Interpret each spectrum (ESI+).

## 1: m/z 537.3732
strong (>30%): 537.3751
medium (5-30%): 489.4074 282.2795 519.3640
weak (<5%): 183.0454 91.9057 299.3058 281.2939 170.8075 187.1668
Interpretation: No annotation. tR 9.2 min.

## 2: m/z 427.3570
strong (>30%): 109.1012 [C8H13+] 95.0856 [C7H11+]
medium (5-30%): 107.0856 [C8H11+] 151.1118 [C10H15O+] 123.1168 [C9H15+] 81.0701 [C6H9+] 121.1013 147.1169 [C11H15+] 135.1171 [C10H15+] 113.0962 [C7H13O+] 105.0700 [C8H9+] 93.0699 [C7H9+] 175.1481 [C13H19+] 133.1011 109.0648 [C7H9O+] 161.1324 [C12H17+] 95.0493 [C6H7O+] 149.1325 [C11H17+] 119.0858 [C9H11+] 227.1802 [C17H23+] 123.0805 [C8H11O+]
weak (<5%): 159.1171 [C12H15+] 145.1013 [C11H13+] 173.1327 [C13H17+] 427.3595 [precursor]
Interpretation: The ion is C29H47O2+. Likely class: Prenol lipids. Confidence 0.99. tR 9.2 min.

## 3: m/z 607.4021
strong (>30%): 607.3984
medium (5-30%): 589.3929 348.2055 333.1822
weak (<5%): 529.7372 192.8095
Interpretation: Unknown. tR 9.4 min.

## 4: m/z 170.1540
strong (>30%): 128.1434 [C8H18N+ loss of C2H2O] 170.1540 [precursor]
medium (5-30%): 111.1168 [C8H15+ loss of C2H5NO]
Interpretation: Likely formula C10H19NO ([M+H]+, ion C10H20NO+). Confidence 0.90. tR 9.5 min.
Candidates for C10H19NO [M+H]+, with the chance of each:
- 0.30 N-oct-7-enylacetamide, C=CCCCCCCNC(C)=O
- 0.70 something else

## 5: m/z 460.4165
strong (>30%): 95.0856 [C7H11+] 109.1013 [C8H13+] 107.0856 [C8H11+] 81.0701 [C6H9+] 135.1167 [C10H15+] 121.1012 93.0700 [C7H9+] 149.1327 [C11H17+] 119.0858 [C9H11+] 123.1169 [C9H15+] 133.1011 147.1169 [C11H15+]
medium (5-30%): 161.1327 [C12H17+] 105.0702 [C8H9+] 137.1325 [C10H17+] 175.1483 [C13H19+] 83.0858 [C6H11+] 159.1172 [C12H15+] 163.1480 [C12H19+] 203.1798 [C15H23+] 91.0545 [C7H7+] 127.1118 [C8H15O+] 177.1642 [C13H21+] 189.1637 [C14H21+] 79.0546 [C6H7+] 145.1011 [C11H13+] 97.1013 [C7H13+] 201.1642 [C15H21+] 191.1795 [C14H23+] 173.1326 [C13H17+] 111.1171 [C8H15+] 131.0855 [C10H11+] 187.1477 [C14H19+] 153.1275 [C10H17O+] 229.1955 [C17H25+] 139.1117 [C9H15O+]
Interpretation: Likely formula C30H50O2 ([M+NH4]+, ion C30H54NO2+). Confidence 0.95. tR 9.6 min.
Candidates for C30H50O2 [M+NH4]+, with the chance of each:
- 0.20 diepoxysqualene, CC(=CCCC=C(C)CCC=C(C)CCC1OC1(C)C)CCC=C(C)CCC1OC1(C)C
- 0.03 CC(=CCCC=C(C)CCC1OC1(C)C)CCC=C(C)CCC=C(C)CCC1OC1(C)C
- 0.77 something else

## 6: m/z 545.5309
strong (>30%): 95.0856 [C7H11+] 81.0701 [C6H9+] 109.1012 [C8H13+] 121.1012 83.0856 [C6H11+] 545.5333 [precursor] 527.5183 [C37H67O+ loss of H2O]
medium (5-30%): 135.1167 [C10H15+] 123.1170 [C9H15+] 97.1015 [C7H13+] 93.0700 [C7H9+] 85.1014 [C6H13+] 137.1329 [C10H17+] 149.1328 [C11H17+] 111.1168 [C8H15+] 79.0545 [C6H7+] 107.0857 [C8H11+] 225.2224 [C15H29O+] 205.1959 [C15H25+] 504.3950 310.2152 97.0648 [C6H9O+] 163.1486 [C12H19+]
weak (<5%): 334.0714 217.0934
Interpretation: Tentative composition C37H69O2+. Confidence 0.76. tR 9.7 min.

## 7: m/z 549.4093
strong (>30%): 119.0855 [C9H11+] 133.0648 [C9H9O+] 121.1012 95.0856 [C7H11+] 133.1011 157.1013 [C12H13+] 107.0856 [C8H11+] 145.1012 [C11H13+] 147.1169 [C11H15+] 209.1326 [C16H17+] 123.1170 [C9H15+] 105.0700 [C8H9+] 203.1429 [C14H19O+] 93.0700 [C7H9+] 81.0701 [C6H9+] 159.1170 [C12H15+] 197.1324 [C15H17+] 171.1168 [C13H15+] 109.1012 [C8H13+] 183.1171 [C14H15+] 185.1323 [C14H17+] 173.1325 [C13H17+] 131.0856 [C10H11+]
medium (5-30%): 143.0855 [C11H11+] 195.1168 [C15H15+] 139.1117 [C9H15O+] 223.1481 [C17H19+] 169.1008 [C13H13+] 135.1169 [C10H15+] 191.1435 [C13H19O+] 199.1487 [C15H19+] 211.1477 [C16H19+] 137.0961 [C9H13O+] 149.1324 [C11H17+] 221.1328 [C17H17+] 283.2056 [C20H27O+]
Interpretation: Likely formula C40H52O ([M+H]+, ion C40H53O+). Likely class: Prenol lipids. Confidence 0.75. tR 9.7 min.

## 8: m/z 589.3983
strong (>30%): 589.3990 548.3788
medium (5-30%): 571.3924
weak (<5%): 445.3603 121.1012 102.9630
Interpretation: No annotation. tR 9.7 min.

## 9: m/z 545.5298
strong (>30%): 95.0856 [C7H11+] 81.0701 [C6H9+] 109.1012 [C8H13+] 121.1012 83.0856 [C6H11+] 545.5358 [precursor] 97.1012 [C7H13+]
medium (5-30%): 135.1167 [C10H15+] 123.1169 [C9H15+] 149.1326 [C11H17+] 93.0699 [C7H9+] 527.5179 [C37H67O+ loss of H2O] 111.1168 [C8H15+] 85.1012 [C6H13+] 107.0855 [C8H11+] 137.1319 [C10H17+] 79.0545 [C6H7+] 335.2901 163.1489 [C12H19+] 105.0698 [C8H9+] 97.0656 [C6H9O+] 319.0914
weak (<5%): 157.8239
Interpretation: Tentative composition C37H69O2+. Confidence 0.76. tR 9.8 min.

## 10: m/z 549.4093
strong (>30%): 119.0857 [C9H11+] 133.0648 [C9H9O+] 121.1012 95.0856 [C7H11+] 157.1013 [C12H13+] 145.1012 [C11H13+] 133.1011 107.0856 [C8H11+] 93.0700 [C7H9+] 147.1166 [C11H15+] 105.0700 [C8H9+] 209.1326 [C16H17+] 81.0701 [C6H9+] 171.1170 [C13H15+] 123.1169 [C9H15+] 183.1169 [C14H15+] 143.0856 [C11H11+] 197.1323 [C15H17+] 159.1172 [C12H15+] 137.0961 [C9H13O+] 203.1436 [C14H19O+] 131.0854 [C10H11+] 549.4098 [precursor] 109.1013 [C8H13+] 508.5462 173.1326 [C13H17+] 169.1015 [C13H13+] 195.1169 [C15H15+]
medium (5-30%): 185.1326 [C14H17+] 147.0798 [C10H11O+] 221.1329 [C17H17+] 191.1440 [C13H19O+] 91.0543 [C7H7+] 207.1174 [C16H15+] 223.1480 [C17H19+] 139.1119 [C9H15O+]
Interpretation: Likely formula C40H52O ([M+H]+, ion C40H53O+). Confidence 0.75. tR 9.9 min.

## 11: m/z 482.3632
strong (>30%): 225.0912 [C15H13O2+] 95.0855 [C7H11+] 81.0702 [C6H9+] 111.1169 [C8H15+] 123.1169 [C9H15+] 109.1014 [C8H13+] 151.1484 [C11H19+] 97.1013 [C7H13+]
medium (5-30%): 482.3681 [precursor] 137.1326 [C10H17+] 83.0858 [C6H11+] 207.2104 [C15H27+] 241.1225 [C16H17O2+] 465.3372 [C31H45O3+ loss of NH3] 441.3068 223.1122 [C16H15O+] 125.1323 [C9H17+] 227.1990 93.0703 [C7H9+] 183.1009 [C10H15O3+]
weak (<5%): 99.0805 [C6H11O+] 259.9423
Interpretation: The ion is C31H48NO3+. Confidence 0.99. tR 10.0 min.

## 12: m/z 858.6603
strong (>30%): 91.0543 [C7H7+] 93.0699 [C7H9+] 79.0545 [C6H7+] 121.1013 105.0699 [C8H9+] 119.0856 [C9H11+] 95.0856 [C7H11+] 81.0701 [C6H9+] 593.4578 [C39H61O4+] 565.4255 [C37H57O4+] 133.1011 107.0858 [C8H11+] 147.1170 [C11H15+] 161.1324 [C12H17+] 131.0856 [C10H11+] 159.1170 [C12H15+] 135.1169 [C10H15+]
medium (5-30%): 171.1169 [C13H15+] 117.0699 [C9H9+] 145.1014 [C11H13+] 109.1012 [C8H13+] 563.4108 [C37H55O4+] 213.1638 [C16H21+] 335.2567 175.1483 [C13H19+] 143.0857 [C11H11+] 149.1323 [C11H17+] 539.4087 [C35H55O4+] 231.1760 129.0700 [C10H9+] 173.1322 [C13H17+] 95.0492 [C6H7O+] 157.1010 [C12H13+] 305.2116 [C19H29O3+] 241.1956 [C18H25+] 185.1329 [C14H17+]
Interpretation: triacylglycerol; TG 52:11; C55H84O6; [M+NH4]+. tR 10.0 min.

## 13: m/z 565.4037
strong (>30%): 133.0648 [C9H9O+] 203.1433 [C14H19O+] 119.0856 [C9H11+]
medium (5-30%): 121.1012 133.1012 95.0855 [C7H11+] 145.1014 [C11H13+] 157.1009 [C12H13+] 147.1165 [C11H15+] 105.0702 [C8H9+] 185.1325 [C14H17+] 107.0857 [C8H11+] 109.1012 [C8H13+] 81.0701 [C6H9+] 93.0702 [C7H9+] 151.1115 123.1169 159.1169 [C12H15+] 171.1172 [C13H15+] 143.0859 [C11H11+] 137.0961 [C9H13O+] 173.1327 [C13H17+] 209.1323 [C16H17+] 131.0856 [C10H11+] 139.1121 [C9H15O+] 183.1172 [C14H15+] 169.1012 [C13H13+] 197.1326 [C15H17+] 310.3111 173.0964 [C12H13O+] 211.1485 [C16H19+] 135.1170 123.0805 [C8H11O+] 187.1482 [C14H19+] 159.0808 282.2789
Interpretation: Tentative: Canthaxanthin (Euglenanone) (C40H52O2, [M+H]+), CC(C=CC=C(C)C=CC1=C(C)C(=O)CCC1(C)C)=CC=CC=C(C)C=CC=C(C)C=CC1=C(C)C(=O)CCC1(C)C, or a close isomer. tR 10.1 min.

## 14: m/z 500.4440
strong (>30%): 81.0701 [C6H9+] 95.0856 [C7H11+] 121.1013 109.1013 [C8H13+] 107.0856 [C8H11+] 93.0701 [C7H9+]
medium (5-30%): 149.1326 [C11H17+] 135.1169 [C10H15+] 123.1171 [C9H15+] 119.0856 [C9H11+] 161.1327 [C12H17+] 163.1484 [C12H19+] 133.1013 105.0699 [C8H9+] 147.1168 [C11H15+] 159.1171 [C12H15+] 173.1328 [C13H17+] 137.1326 [C10H17+] 79.0544 [C6H7+] 145.1016 [C11H13+] 201.1641 [C15H21+] 215.1797 [C16H23+] 91.0545 [C7H7+] 175.1483 [C13H19+] 187.1489 [C14H19+] 213.1636 [C16H21+] 199.1480 [C15H19+] 97.1016 [C7H13+] 189.1648 [C14H21+] 203.1791 [C15H23+] 83.0855 [C6H11+] 131.0856 [C10H11+] 177.1637 [C13H21+] 229.1953 [C17H25+] 209.1542 [C13H21O2+] 191.1426 [C13H19O+]
Interpretation: Likely formula C33H54O2 ([M+NH4]+, ion C33H58NO2+). Likely class: Prenol lipids. Confidence 0.94. tR 10.1 min.

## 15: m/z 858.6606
strong (>30%): 93.0700 [C7H9+] 91.0543 [C7H7+] 79.0545 [C6H7+] 593.4570 [C39H61O4+] 105.0700 [C8H9+] 121.1012 81.0701 [C6H9+] 119.0856 [C9H11+] 95.0856 [C7H11+] 565.4256 [C37H57O4+] 133.1012 161.1326 [C12H17+] 107.0856 [C8H11+] 147.1168 [C11H15+] 131.0856 [C10H11+] 135.1168 [C10H15+]
medium (5-30%): 145.1013 [C11H13+] 117.0699 [C9H9+] 335.2580 [C21H35O3+] 159.1169 [C12H15+] 563.4092 [C37H55O4+] 171.1169 [C13H15+] 109.1013 [C8H13+] 213.1636 [C16H21+] 231.1746 [C16H23O+] 173.1327 [C13H17+] 129.0697 [C10H9+] 157.1013 [C12H13+] 241.1954 [C18H25+] 95.0493 [C6H7O+] 149.1328 [C11H17+] 175.1480 [C13H19+] 143.0856 [C11H11+] 185.1328 [C14H17+] 187.1479 [C14H19+] 305.2122 [C19H29O3+]
Interpretation: [M+NH4]+ of TG 52:11, C55H84O6 (rule-based lipid annotation). Only the total of carbons and double bonds is known. tR 10.2 min.

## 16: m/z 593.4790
strong (>30%): 109.1013 [C8H13+] 81.0701 [C6H9+] 95.0856 [C7H11+] 107.0856 [C8H11+] 159.1170 [C12H15+] 121.1012 135.1170 [C10H15+] 173.1328 [C13H17+] 133.1016 161.1329 [C12H17+] 123.1170 [C9H15+] 93.0700 [C7H9+] 119.0858 [C9H11+] 147.1171 [C11H15+]
medium (5-30%): 175.1485 [C13H19+] 105.0700 [C8H9+] 149.1327 [C11H17+] 199.1487 [C15H19+] 99.0262 187.1485 [C14H19+] 163.1486 [C12H19+] 227.1812 203.1793 [C15H23+] 83.0856 [C6H11+] 145.1013 [C11H13+] 309.2260 157.1013 [C12H13+] 137.1327 [C10H17+] 131.0863 [C10H11+] 185.1322 [C14H17+] 167.0897 189.1638 [C14H21+] 79.0544 [C6H7+] 141.0731 421.3835 91.9036
Interpretation: Likely formula C36H64O6 ([M+H]+, ion C36H65O6+). Confidence 0.71. tR 10.3 min.

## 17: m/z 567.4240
strong (>30%): 133.0649 [C9H9O+] 151.1120 [C10H15O+] 203.1432 [C14H19O+] 123.1169 [C9H15+] 95.0857 [C7H11+] 119.0857 [C9H11+] 81.0701 [C6H9+] 121.1013
medium (5-30%): 145.1014 [C11H13+] 157.1015 [C12H13+] 147.1169 [C11H15+] 159.1174 [C12H15+] 133.1011 105.0703 [C8H9+] 109.1012 [C8H13+] 171.1171 [C13H15+] 107.0857 [C8H11+] 185.1329 [C14H17+] 197.1323 [C15H17+] 93.0701 [C7H9+] 139.1120 [C9H15O+] 183.1167 [C14H15+] 191.1431 [C13H19O+] 209.1327 [C16H17+] 131.0856 [C10H11+] 137.0965 [C9H13O+] 143.0859 [C11H11+] 161.0960 [C11H13O+] 217.1583 [C15H21O+] 223.1492 [C17H19+] 161.1331 [C12H17+] 205.1596 [C14H21O+] 187.1487 [C14H19+] 195.1173 [C15H15+] 173.1329 [C13H17+] 169.1017 [C13H13+]
Interpretation: Ion C33H59O7+; neutral C33H58O7, RDBE 5; structure open. tR 10.3 min.

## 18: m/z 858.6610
strong (>30%): 93.0700 [C7H9+] 79.0546 [C6H7+] 91.0543 [C7H7+] 119.0857 [C9H11+] 121.1013 593.4570 [C39H61O4+] 105.0701 [C8H9+] 81.0702 [C6H9+] 95.0857 [C7H11+] 565.4264 [C37H57O4+] 133.1013 107.0856 [C8H11+] 161.1327 [C12H17+] 131.0856 [C10H11+] 147.1170 [C11H15+] 145.1012 [C11H13+] 135.1170 [C10H15+]
medium (5-30%): 117.0700 [C9H9+] 563.4103 [C37H55O4+] 159.1171 [C12H15+] 335.2587 [C21H35O3+] 213.1642 [C16H21+] 109.1013 [C8H13+] 171.1170 [C13H15+] 157.1015 [C12H13+] 175.1480 [C13H19+] 173.1331 [C13H17+] 231.1747 [C16H23O+] 143.0857 [C11H11+] 149.1326 [C11H17+] 241.1957 [C18H25+] 259.2052 [C18H27O+] 129.0704 [C10H9+] 305.2097 95.0494 [C6H7O+] 185.1327 [C14H17+]
Interpretation: Level 3: TG 52:11 | C55H84O6 | [M+NH4]+. Sum composition; the individual chains are not resolved. tR 10.3 min.

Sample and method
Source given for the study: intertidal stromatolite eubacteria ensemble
Acquired on: Q Exactive
Study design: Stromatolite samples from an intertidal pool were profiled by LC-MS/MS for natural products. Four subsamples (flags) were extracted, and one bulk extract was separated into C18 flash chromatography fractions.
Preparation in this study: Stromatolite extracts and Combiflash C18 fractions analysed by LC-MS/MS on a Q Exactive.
Setting: intertidal pool
Study: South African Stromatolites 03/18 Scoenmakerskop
